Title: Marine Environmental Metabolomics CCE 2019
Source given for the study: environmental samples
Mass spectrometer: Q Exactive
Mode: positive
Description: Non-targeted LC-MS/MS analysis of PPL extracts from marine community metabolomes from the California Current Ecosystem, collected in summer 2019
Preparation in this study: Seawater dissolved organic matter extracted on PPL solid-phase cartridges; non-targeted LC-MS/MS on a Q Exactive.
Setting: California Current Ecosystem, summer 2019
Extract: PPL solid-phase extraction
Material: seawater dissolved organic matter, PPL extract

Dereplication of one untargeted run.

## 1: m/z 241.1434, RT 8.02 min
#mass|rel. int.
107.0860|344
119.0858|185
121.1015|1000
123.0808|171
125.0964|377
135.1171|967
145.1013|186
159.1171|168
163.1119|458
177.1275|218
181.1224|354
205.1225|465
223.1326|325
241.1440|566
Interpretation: Likely formula C13H20O4 ([M+H]+, ion C13H21O4+). (p = 0.96).
Fragment ions: 107.0860: C8H11+; 119.0858: C9H11+; 123.0808: C8H11O+; 125.0964: C8H13O+; 135.1171: C10H15+; 159.1171: C12H15+; 163.1119: C11H15O+; 177.1275: C12H17O+; 181.1224: C11H17O2+; 205.1225: C13H17O2+; 241.1440: precursor

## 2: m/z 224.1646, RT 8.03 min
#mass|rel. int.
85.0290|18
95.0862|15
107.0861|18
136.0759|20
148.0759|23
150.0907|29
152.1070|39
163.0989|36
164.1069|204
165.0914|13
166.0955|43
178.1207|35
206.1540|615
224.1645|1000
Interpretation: Ion formula C13H22NO2+; adduct and structure open. (p = 0.99).
Fragment ions: 152.1070: C9H14NO+; 164.1069: C10H14NO+; 206.1540: C13H20NO+; 224.1645: precursor

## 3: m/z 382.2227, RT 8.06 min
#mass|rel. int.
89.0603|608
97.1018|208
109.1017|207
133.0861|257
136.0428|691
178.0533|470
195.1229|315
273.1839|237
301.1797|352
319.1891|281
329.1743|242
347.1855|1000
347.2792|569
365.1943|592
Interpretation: Likely formula C20H28O6 ([M+NH4]+, ion C20H32NO6+). (p = 0.95).
Fragment ions: 89.0603: C4H9O2+; 97.1018: C7H13+; 109.1017: C8H13+; 195.1229: C8H19O5+; 347.1855: C20H27O5+

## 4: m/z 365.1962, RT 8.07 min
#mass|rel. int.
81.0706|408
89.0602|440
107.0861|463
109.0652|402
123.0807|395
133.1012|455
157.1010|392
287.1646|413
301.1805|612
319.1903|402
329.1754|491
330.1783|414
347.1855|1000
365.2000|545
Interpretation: Unassigned.

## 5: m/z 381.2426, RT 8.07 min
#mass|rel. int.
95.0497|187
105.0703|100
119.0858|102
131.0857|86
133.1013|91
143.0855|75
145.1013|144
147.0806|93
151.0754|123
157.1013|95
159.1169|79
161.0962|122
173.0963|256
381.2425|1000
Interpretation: Ion formula C25H33O3+; adduct and structure open. (p = 0.96).
Fragment ions: 95.0497: C6H7O+; 105.0703: C8H9+; 119.0858: C9H11+; 131.0857: C10H11+; 143.0855: C11H11+; 147.0806: C10H11O+; 151.0754: C9H11O2+; 157.1013: C12H13+; 159.1169: C12H15+; 161.0962: C11H13O+; 173.0963: C12H13O+; 381.2425: precursor

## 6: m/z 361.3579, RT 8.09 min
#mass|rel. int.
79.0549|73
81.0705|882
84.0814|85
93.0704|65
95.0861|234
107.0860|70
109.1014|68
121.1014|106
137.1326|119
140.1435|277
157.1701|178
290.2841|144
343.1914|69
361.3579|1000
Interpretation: Likely formula C24H44N2 ([M+H]+, ion C24H45N2+). (p = 0.94).
Structure candidates for C24H44N2 [M+H]+, most likely first: 0.21 CC(C)=CCCC(C)=CCCC(C)=CCN(CC=C(C)C)CCCCN (in silico); 0.79 none of these
Fragment ions: 79.0549: C6H7+; 81.0705: C6H9+; 84.0814: C5H10N+; 93.0704: C7H9+; 95.0861: C7H11+; 107.0860: C8H11+; 109.1014: C8H13+; 137.1326: C10H17+; 140.1435: C9H18N+; 157.1701: C9H21N2+; 361.3579: precursor

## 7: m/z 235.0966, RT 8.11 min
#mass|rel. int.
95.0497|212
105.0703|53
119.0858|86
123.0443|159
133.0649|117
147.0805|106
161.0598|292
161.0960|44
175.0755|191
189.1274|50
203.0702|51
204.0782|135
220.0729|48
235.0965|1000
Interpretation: Ion formula C13H15O4+; adduct and structure open. (p = 1.00).
Fragment ions: 95.0497: C6H7O+; 105.0703: C8H9+; 119.0858: C9H11+; 123.0443: C7H7O2+; 133.0649: C9H9O+; 147.0805: C10H11O+; 161.0598: C10H9O2+; 161.0960: C11H13O+; 175.0755: C11H11O2+; 203.0702: C12H11O3+; 204.0782: C12H12O3+•; 220.0729: C12H12O4+•; 235.0965: precursor

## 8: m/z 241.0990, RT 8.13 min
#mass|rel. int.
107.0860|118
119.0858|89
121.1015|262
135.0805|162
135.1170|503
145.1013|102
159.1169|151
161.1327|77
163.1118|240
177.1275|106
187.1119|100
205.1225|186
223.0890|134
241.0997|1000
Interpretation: Ion formula C13H18ClO2+; adduct and structure open. (p = 0.99).
Fragment ions: 107.0860: C8H11+; 119.0858: C9H11+; 135.0805: C9H11O+; 135.1170: C10H15+; 159.1169: C12H15+; 161.1327: C12H17+; 163.1118: C11H15O+; 177.1275: C12H17O+; 187.1119: C13H15O+; 205.1225: C13H17O2+; 223.0890: C13H16ClO+; 241.0997: precursor

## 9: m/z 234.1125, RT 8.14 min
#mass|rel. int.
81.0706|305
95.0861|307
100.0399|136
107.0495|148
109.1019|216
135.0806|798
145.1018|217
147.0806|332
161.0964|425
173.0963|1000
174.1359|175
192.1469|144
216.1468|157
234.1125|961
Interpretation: Ion formula C13H16NO3+; adduct and structure open. (p = 1.00).
Fragment ions: 81.0706: C6H9+; 95.0861: C7H11+; 100.0399: C4H6NO2+; 107.0495: C7H7O+; 109.1019: C8H13+; 135.0806: C9H11O+; 147.0806: C10H11O+; 161.0964: C11H13O+; 173.0963: C12H13O+; 234.1125: precursor

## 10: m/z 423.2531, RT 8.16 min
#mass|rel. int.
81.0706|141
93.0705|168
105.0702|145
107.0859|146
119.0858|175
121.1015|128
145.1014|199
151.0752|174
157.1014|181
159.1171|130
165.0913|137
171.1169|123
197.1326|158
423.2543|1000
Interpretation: Ion formula C27H35O4+; adduct and structure open. (p = 0.97).
Fragment ions: 81.0706: C6H9+; 93.0705: C7H9+; 105.0702: C8H9+; 107.0859: C8H11+; 119.0858: C9H11+; 151.0752: C9H11O2+; 157.1014: C12H13+; 159.1171: C12H15+; 165.0913: C10H13O2+; 171.1169: C13H15+; 197.1326: C15H17+; 423.2543: precursor

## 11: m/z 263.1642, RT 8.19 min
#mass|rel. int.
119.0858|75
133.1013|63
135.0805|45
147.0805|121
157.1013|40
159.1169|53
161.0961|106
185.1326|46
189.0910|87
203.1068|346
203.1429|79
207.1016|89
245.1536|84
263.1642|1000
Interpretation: Ion formula C16H23O3+; adduct and structure open. (p = 1.00).
Fragment ions: 119.0858: C9H11+; 135.0805: C9H11O+; 147.0805: C10H11O+; 157.1013: C12H13+; 159.1169: C12H15+; 161.0961: C11H13O+; 185.1326: C14H17+; 189.0910: C12H13O2+; 203.1068: C13H15O2+; 203.1429: C14H19O+; 207.1016: C12H15O3+; 245.1536: C16H21O2+; 263.1642: precursor

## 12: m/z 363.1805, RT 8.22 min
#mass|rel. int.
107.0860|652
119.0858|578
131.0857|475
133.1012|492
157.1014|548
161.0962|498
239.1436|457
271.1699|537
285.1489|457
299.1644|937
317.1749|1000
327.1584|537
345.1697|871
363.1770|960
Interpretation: Unassigned.

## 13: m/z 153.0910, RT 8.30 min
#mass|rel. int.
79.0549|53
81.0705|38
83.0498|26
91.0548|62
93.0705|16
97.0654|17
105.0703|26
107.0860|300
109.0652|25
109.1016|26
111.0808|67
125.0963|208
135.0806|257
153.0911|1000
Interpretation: Ion formula C9H13O2+; adduct and structure open. (p = 1.00).
Fragment ions: 79.0549: C6H7+; 81.0705: C6H9+; 83.0498: C5H7O+; 91.0548: C7H7+; 93.0705: C7H9+; 97.0654: C6H9O+; 105.0703: C8H9+; 107.0860: C8H11+; 109.0652: C7H9O+; 109.1016: C8H13+; 111.0808: C7H11O+; 125.0963: C8H13O+; 135.0806: C9H11O+; 153.0911: precursor

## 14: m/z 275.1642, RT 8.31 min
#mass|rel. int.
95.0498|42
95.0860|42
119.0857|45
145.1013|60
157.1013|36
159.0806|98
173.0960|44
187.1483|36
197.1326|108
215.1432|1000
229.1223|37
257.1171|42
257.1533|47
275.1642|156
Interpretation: Ion formula C17H23O3+; adduct and structure open. (p = 1.00).
Fragment ions: 95.0498: C6H7O+; 95.0860: C7H11+; 119.0857: C9H11+; 159.0806: C11H11O+; 173.0960: C12H13O+; 197.1326: C15H17+; 215.1432: C15H19O+; 275.1642: precursor

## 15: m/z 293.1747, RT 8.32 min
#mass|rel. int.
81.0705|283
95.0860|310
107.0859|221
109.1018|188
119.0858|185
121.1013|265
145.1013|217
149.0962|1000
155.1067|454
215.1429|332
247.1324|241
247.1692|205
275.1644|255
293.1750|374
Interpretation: Likely formula C17H24O4 ([M+H]+, ion C17H25O4+). (p = 0.90).
Fragment ions: 81.0705: C6H9+; 95.0860: C7H11+; 107.0859: C8H11+; 109.1018: C8H13+; 119.0858: C9H11+; 149.0962: C10H13O+; 155.1067: C9H15O2+; 215.1429: C15H19O+; 247.1692: C16H23O2+; 275.1644: C17H23O3+; 293.1750: precursor

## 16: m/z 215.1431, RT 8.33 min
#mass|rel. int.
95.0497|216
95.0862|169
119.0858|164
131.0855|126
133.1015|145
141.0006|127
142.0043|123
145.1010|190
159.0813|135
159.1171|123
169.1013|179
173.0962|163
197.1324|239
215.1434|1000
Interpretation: Ion formula C15H19O+; adduct and structure open. (p = 1.00).
Fragment ions: 95.0497: C6H7O+; 95.0862: C7H11+; 119.0858: C9H11+; 131.0855: C10H11+; 159.0813: C11H11O+; 159.1171: C12H15+; 169.1013: C13H13+; 173.0962: C12H13O+; 197.1324: C15H17+; 215.1434: precursor

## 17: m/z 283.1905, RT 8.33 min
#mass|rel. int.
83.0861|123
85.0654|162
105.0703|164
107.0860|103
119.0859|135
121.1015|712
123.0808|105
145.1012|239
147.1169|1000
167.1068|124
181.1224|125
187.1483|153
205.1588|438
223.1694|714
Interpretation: Likely formula C16H26O4 ([M+H]+, ion C16H27O4+). (p = 0.90).
Fragment ions: 83.0861: C6H11+; 85.0654: C5H9O+; 105.0703: C8H9+; 107.0860: C8H11+; 119.0859: C9H11+; 123.0808: C8H11O+; 147.1169: C11H15+; 167.1068: C10H15O2+; 181.1224: C11H17O2+; 187.1483: C14H19+; 205.1588: C14H21O+; 223.1694: C14H23O2+

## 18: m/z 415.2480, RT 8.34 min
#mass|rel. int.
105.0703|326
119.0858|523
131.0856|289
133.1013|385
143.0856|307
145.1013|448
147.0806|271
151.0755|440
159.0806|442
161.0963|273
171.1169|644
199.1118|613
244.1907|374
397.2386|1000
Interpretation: Ion formula C25H35O5+; adduct and structure open. (p = 1.00).
Fragment ions: 105.0703: C8H9+; 119.0858: C9H11+; 131.0856: C10H11+; 143.0856: C11H11+; 147.0806: C10H11O+; 151.0755: C9H11O2+; 159.0806: C11H11O+; 161.0963: C11H13O+; 171.1169: C13H15+; 199.1118: C14H15O+; 397.2386: C25H33O4+

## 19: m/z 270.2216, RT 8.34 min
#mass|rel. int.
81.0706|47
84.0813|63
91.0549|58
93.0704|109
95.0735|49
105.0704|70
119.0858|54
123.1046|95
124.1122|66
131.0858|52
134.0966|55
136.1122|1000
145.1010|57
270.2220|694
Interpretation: Ion formula C19H28N+; adduct and structure open. (p = 0.98).
Fragment ions: 81.0706: C6H9+; 84.0813: C5H10N+; 91.0549: C7H7+; 93.0704: C7H9+; 105.0704: C8H9+; 119.0858: C9H11+; 124.1122: C8H14N+; 131.0858: C10H11+; 134.0966: C9H12N+; 136.1122: C9H14N+; 270.2220: precursor

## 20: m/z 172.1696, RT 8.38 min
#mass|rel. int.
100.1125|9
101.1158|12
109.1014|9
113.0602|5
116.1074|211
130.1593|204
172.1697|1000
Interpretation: Ion formula C10H22NO+; adduct and structure open. (p = 1.00).
Fragment ions: 100.1125: C6H14N+; 109.1014: C8H13+; 116.1074: C6H14NO+; 130.1593: C8H20N+; 172.1697: precursor

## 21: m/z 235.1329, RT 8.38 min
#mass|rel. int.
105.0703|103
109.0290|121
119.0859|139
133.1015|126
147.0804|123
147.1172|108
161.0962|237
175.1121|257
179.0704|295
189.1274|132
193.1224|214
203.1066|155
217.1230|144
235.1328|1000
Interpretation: Ion formula C14H19O3+; adduct and structure open. (p = 1.00).
Fragment ions: 105.0703: C8H9+; 109.0290: C6H5O2+; 119.0859: C9H11+; 147.0804: C10H11O+; 147.1172: C11H15+; 161.0962: C11H13O+; 175.1121: C12H15O+; 179.0704: C10H11O3+; 189.1274: C13H17O+; 193.1224: C12H17O2+; 203.1066: C13H15O2+; 217.1230: C14H17O2+; 235.1328: precursor

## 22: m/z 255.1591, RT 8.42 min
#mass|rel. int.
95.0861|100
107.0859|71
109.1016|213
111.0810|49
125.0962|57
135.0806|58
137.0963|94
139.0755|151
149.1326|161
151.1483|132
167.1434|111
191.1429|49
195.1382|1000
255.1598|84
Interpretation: Ion formula C14H23O4+; adduct and structure open. (p = 0.99).
Fragment ions: 95.0861: C7H11+; 107.0859: C8H11+; 109.1016: C8H13+; 111.0810: C7H11O+; 125.0962: C8H13O+; 135.0806: C9H11O+; 137.0963: C9H13O+; 139.0755: C8H11O2+; 149.1326: C11H17+; 151.1483: C11H19+; 167.1434: C11H19O+; 191.1429: C13H19O+; 195.1382: C12H19O2+; 255.1598: precursor

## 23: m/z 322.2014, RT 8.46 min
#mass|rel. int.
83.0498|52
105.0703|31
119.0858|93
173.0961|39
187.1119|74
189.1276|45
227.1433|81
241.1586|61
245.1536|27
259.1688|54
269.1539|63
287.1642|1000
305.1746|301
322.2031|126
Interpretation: Likely formula C18H24O4 ([M+NH4]+, ion C18H28NO4+). (p = 0.98).
Structure candidates for C18H24O4 [M+NH4]+, most likely first: 0.14 CC1=CC(=O)C(C)(CCC(=O)O)C2C3CC4CC12CC4(C)O3; 0.13 CC(C=CC1(O)C(C)=C(C2CC2)C(=O)CC1(C)C)=CC(=O)O; 0.06 C=CCC1=C(C)C(O)(C=CC(C)=CC(=O)O)C(C)(C)CC1=O; 0.06 CC12CCC34CC3(CC(=O)O)C(=O)CCC4C1(C)CCC2=O; 0.61 none of these
Fragment ions: 83.0498: C5H7O+; 119.0858: C9H11+; 187.1119: C13H15O+; 189.1276: C13H17O+; 227.1433: C16H19O+; 241.1586: C17H21O+; 269.1539: C18H21O2+; 287.1642: C18H23O3+; 322.2031: precursor

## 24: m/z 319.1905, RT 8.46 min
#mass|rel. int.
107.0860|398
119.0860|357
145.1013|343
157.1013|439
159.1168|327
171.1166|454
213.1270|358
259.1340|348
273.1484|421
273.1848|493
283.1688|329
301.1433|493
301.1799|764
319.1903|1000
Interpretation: Ion formula C19H27O4+; adduct and structure open. (p = 1.00).
Fragment ions: 107.0860: C8H11+; 119.0860: C9H11+; 157.1013: C12H13+; 159.1168: C12H15+; 171.1166: C13H15+; 259.1340: C16H19O3+; 301.1799: C19H25O3+; 319.1903: precursor

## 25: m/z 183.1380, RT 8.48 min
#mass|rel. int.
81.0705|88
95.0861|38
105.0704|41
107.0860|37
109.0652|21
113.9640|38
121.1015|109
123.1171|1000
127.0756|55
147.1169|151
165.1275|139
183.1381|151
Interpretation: Ion formula C11H19O2+; adduct and structure open. (p = 1.00).
Fragment ions: 81.0705: C6H9+; 105.0704: C8H9+; 123.1171: C9H15+; 127.0756: C7H11O2+; 147.1169: C11H15+; 165.1275: C11H17O+; 183.1381: precursor

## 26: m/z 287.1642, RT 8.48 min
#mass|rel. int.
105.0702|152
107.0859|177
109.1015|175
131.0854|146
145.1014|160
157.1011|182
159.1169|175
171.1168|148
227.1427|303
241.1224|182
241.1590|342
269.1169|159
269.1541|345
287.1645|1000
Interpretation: Ion formula C18H23O3+; adduct and structure open. (p = 1.00) Possibly an in-source product of 23.
Fragment ions: 105.0702: C8H9+; 107.0859: C8H11+; 109.1015: C8H13+; 131.0854: C10H11+; 157.1011: C12H13+; 159.1169: C12H15+; 171.1168: C13H15+; 241.1224: C16H17O2+; 241.1590: C17H21O+; 269.1541: C18H21O2+; 287.1645: precursor

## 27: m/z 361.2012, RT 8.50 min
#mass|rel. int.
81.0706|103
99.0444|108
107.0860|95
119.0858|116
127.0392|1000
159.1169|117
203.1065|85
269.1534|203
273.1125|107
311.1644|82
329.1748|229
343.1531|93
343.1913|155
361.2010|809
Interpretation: Ion formula C21H29O5+; adduct and structure open. (p = 1.00).
Fragment ions: 81.0706: C6H9+; 99.0444: C5H7O2+; 107.0860: C8H11+; 119.0858: C9H11+; 127.0392: C6H7O3+; 159.1169: C12H15+; 203.1065: C13H15O2+; 273.1125: C16H17O4+; 311.1644: C20H23O3+; 329.1748: C20H25O4+; 343.1913: C21H27O4+; 361.2010: precursor

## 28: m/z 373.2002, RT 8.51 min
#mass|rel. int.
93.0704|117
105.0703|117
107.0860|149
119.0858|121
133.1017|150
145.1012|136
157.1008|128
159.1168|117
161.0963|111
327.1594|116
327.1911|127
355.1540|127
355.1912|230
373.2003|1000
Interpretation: Ion formula C22H29O5+; adduct and structure open. (p = 1.00).
Fragment ions: 93.0704: C7H9+; 105.0703: C8H9+; 107.0860: C8H11+; 119.0858: C9H11+; 157.1008: C12H13+; 159.1168: C12H15+; 161.0963: C11H13O+; 327.1594: C20H23O4+; 355.1912: C22H27O4+; 373.2003: precursor

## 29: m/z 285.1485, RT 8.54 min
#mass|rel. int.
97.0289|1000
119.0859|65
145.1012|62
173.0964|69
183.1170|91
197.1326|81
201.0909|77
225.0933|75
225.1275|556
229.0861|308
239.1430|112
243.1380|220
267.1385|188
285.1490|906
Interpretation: Ion formula C18H21O3+; adduct and structure open. (p = 1.00).
Fragment ions: 97.0289: C5H5O2+; 119.0859: C9H11+; 173.0964: C12H13O+; 183.1170: C14H15+; 197.1326: C15H17+; 201.0909: C13H13O2+; 225.1275: C16H17O+; 229.0861: C14H13O3+; 239.1430: C17H19O+; 243.1380: C16H19O2+; 267.1385: C18H19O2+; 285.1490: precursor

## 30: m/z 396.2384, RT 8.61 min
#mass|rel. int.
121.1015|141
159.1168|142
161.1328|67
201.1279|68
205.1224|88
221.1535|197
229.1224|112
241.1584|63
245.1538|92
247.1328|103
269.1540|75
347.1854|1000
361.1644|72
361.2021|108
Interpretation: Likely formula C21H30O6 ([M+NH4]+, ion C21H34NO6+). (p = 0.98).
Fragment ions: 159.1168: C12H15+; 161.1328: C12H17+; 201.1279: C14H17O+; 205.1224: C13H17O2+; 221.1535: C14H21O2+; 245.1538: C16H21O2+; 247.1328: C15H19O3+; 269.1540: C18H21O2+; 347.1854: C20H27O5+; 361.2021: C21H29O5+

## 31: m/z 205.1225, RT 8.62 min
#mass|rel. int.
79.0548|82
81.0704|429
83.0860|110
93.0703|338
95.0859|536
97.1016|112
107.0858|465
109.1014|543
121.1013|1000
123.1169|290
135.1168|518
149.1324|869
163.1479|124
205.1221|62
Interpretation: Ion formula C13H17O2+; adduct and structure open. (p = 0.99).
Fragment ions: 79.0548: C6H7+; 81.0704: C6H9+; 83.0860: C6H11+; 93.0703: C7H9+; 95.0859: C7H11+; 97.1016: C7H13+; 107.0858: C8H11+; 109.1014: C8H13+; 123.1169: C9H15+; 135.1168: C10H15+; 149.1324: C11H17+; 205.1221: precursor

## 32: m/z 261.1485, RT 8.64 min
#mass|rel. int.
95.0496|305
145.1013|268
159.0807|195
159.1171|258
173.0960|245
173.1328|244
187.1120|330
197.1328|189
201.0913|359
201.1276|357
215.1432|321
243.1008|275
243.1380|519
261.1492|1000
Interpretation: Ion formula C16H21O3+; adduct and structure open. (p = 1.00).
Fragment ions: 95.0496: C6H7O+; 159.0807: C11H11O+; 159.1171: C12H15+; 173.0960: C12H13O+; 173.1328: C13H17+; 187.1120: C13H15O+; 197.1328: C15H17+; 201.0913: C13H13O2+; 201.1276: C14H17O+; 215.1432: C15H19O+; 243.1380: C16H19O2+; 261.1492: precursor

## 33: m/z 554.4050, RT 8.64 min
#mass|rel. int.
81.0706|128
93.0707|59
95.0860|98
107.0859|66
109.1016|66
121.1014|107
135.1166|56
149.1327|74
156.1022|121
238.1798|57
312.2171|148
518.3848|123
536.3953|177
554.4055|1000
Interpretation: Level 4: C31H56NO7+.
Fragment ions: 81.0706: C6H9+; 93.0707: C7H9+; 95.0860: C7H11+; 107.0859: C8H11+; 109.1016: C8H13+; 135.1166: C10H15+; 149.1327: C11H17+; 156.1022: C8H14NO2+; 312.2171: C17H30NO4+; 518.3848: C31H52NO5+; 536.3953: C31H54NO6+; 554.4055: precursor
